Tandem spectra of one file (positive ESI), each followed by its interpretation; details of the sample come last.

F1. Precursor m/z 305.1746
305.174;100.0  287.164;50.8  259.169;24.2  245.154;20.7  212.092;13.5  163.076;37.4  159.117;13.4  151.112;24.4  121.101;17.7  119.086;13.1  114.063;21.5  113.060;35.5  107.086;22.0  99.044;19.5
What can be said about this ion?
Composition C18H25O4+; not identified further. Confidence 0.98. RT 516 s.
Peaks:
  99.044 = C5H7O2+
  107.086 = C8H11+
  113.060 = C6H9O2+
  119.086 = C9H11+
  121.101 = C9H13+
  151.112 = C10H15O+
  159.117 = C12H15+
  163.076 = C10H11O2+
  245.154 = C16H21O2+
  287.164 = C18H23O3+
  305.174 = precursor

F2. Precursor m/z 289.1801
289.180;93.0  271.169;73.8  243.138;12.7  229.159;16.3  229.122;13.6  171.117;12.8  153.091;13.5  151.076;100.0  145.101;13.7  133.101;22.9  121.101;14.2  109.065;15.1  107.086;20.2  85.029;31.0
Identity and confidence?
Composition C18H25O3+; not identified further. Confidence 1.00. RT 518 s.
Peaks:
  85.029 = C4H5O2+
  107.086 = C8H11+
  109.065 = C7H9O+
  121.101 = C9H13+
  133.101 = C10H13+
  145.101 = C11H13+
  151.076 = C9H11O2+
  153.091 = C9H13O2+
  171.117 = C13H15+
  229.122 = C15H17O2+
  229.159 = C16H21O+
  243.138 = C16H19O2+
  271.169 = C18H23O2+
  289.180 = precursor

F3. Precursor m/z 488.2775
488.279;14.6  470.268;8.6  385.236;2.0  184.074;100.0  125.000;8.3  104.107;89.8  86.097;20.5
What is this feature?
Level 3: LPC 16:4 | C24H42NO7P | [M+H]+. Double-bond position and branching are not determined. RT 517 s.
Peaks:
  86.097 = C5H12N+
  104.107 = C5H14NO+
  125.000 = C2H6O4P+
  184.074 = C5H15NO4P+
  470.268 = C24H41NO6P+
  488.279 = precursor

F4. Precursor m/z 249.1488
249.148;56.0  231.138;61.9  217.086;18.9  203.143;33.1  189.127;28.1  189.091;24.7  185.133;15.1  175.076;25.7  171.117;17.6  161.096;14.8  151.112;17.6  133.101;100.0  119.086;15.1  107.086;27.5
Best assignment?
Likely formula C15H20O3 ([M+H]+, ion C15H21O3+). Confidence 0.92. RT 519 s.
Peaks:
  107.086 = C8H11+
  119.086 = C9H11+
  133.101 = C10H13+
  151.112 = C10H15O+
  161.096 = C11H13O+
  171.117 = C13H15+
  175.076 = C11H11O2+
  185.133 = C14H17+
  189.091 = C12H13O2+
  189.127 = C13H17O+
  203.143 = C14H19O+
  231.138 = C15H19O2+
  249.148 = precursor

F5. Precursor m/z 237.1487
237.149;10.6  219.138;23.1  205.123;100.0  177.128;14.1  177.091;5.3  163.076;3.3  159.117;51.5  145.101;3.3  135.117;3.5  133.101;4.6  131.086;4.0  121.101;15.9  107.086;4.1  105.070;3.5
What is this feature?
Composition C14H21O3+; not identified further. Confidence 1.00. RT 522 s.
Peaks:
  107.086 = C8H11+
  121.101 = C9H13+
  133.101 = C10H13+
  159.117 = C12H15+
  177.091 = C11H13O2+
  177.128 = C12H17O+
  205.123 = C13H17O2+
  219.138 = C14H19O2+
  237.149 = precursor

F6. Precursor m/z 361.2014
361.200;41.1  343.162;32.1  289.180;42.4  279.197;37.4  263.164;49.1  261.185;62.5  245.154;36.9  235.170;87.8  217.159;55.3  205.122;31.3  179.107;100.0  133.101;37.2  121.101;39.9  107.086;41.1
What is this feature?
Composition C21H29O5+; not identified further. Confidence 0.99. RT 519 s.
Peaks:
  107.086 = C8H11+
  121.101 = C9H13+
  133.101 = C10H13+
  179.107 = C11H15O2+
  205.122 = C13H17O2+
  217.159 = C15H21O+
  235.170 = C15H23O2+
  245.154 = C16H21O2+
  261.185 = C17H25O2+
  263.164 = C16H23O3+
  279.197 = C17H27O3+
  289.180 = C18H25O3+
  361.200 = precursor

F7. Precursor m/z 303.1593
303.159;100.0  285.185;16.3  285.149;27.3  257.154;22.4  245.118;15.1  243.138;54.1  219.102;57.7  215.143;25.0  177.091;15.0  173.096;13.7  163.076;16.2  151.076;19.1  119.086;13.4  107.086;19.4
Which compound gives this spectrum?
Composition C18H23O4+; not identified further. Confidence 1.00. RT 524 s.
Peaks:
  107.086 = C8H11+
  119.086 = C9H11+
  151.076 = C9H11O2+
  163.076 = C10H11O2+
  173.096 = C12H13O+
  177.091 = C11H13O2+
  215.143 = C15H19O+
  219.102 = C13H15O3+
  243.138 = C16H19O2+
  245.118 = C15H17O3+
  257.154 = C17H21O2+
  285.149 = C18H21O3+
  303.159 = precursor

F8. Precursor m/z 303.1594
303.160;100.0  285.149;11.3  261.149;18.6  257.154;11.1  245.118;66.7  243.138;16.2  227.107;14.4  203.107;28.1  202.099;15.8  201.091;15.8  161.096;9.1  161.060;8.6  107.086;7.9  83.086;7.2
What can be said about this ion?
Composition C18H23O4+; not identified further. Confidence 1.00. RT 519 s.
Peaks:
  83.086 = C6H11+
  107.086 = C8H11+
  161.060 = C10H9O2+
  161.096 = C11H13O+
  201.091 = C13H13O2+
  202.099 = C13H14O2+•
  203.107 = C13H15O2+
  227.107 = C15H15O2+
  243.138 = C16H19O2+
  245.118 = C15H17O3+
  257.154 = C17H21O2+
  261.149 = C16H21O3+
  285.149 = C18H21O3+
  303.160 = precursor

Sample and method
Source given for the study: Ocean Environmental Samples
MS platform: Q Exactive
Study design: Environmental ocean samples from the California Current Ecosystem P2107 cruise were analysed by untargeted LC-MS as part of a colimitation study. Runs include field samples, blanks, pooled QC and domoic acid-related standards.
Method: Q Exactive
Project: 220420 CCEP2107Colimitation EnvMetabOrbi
Keywords: Ocean
Accession: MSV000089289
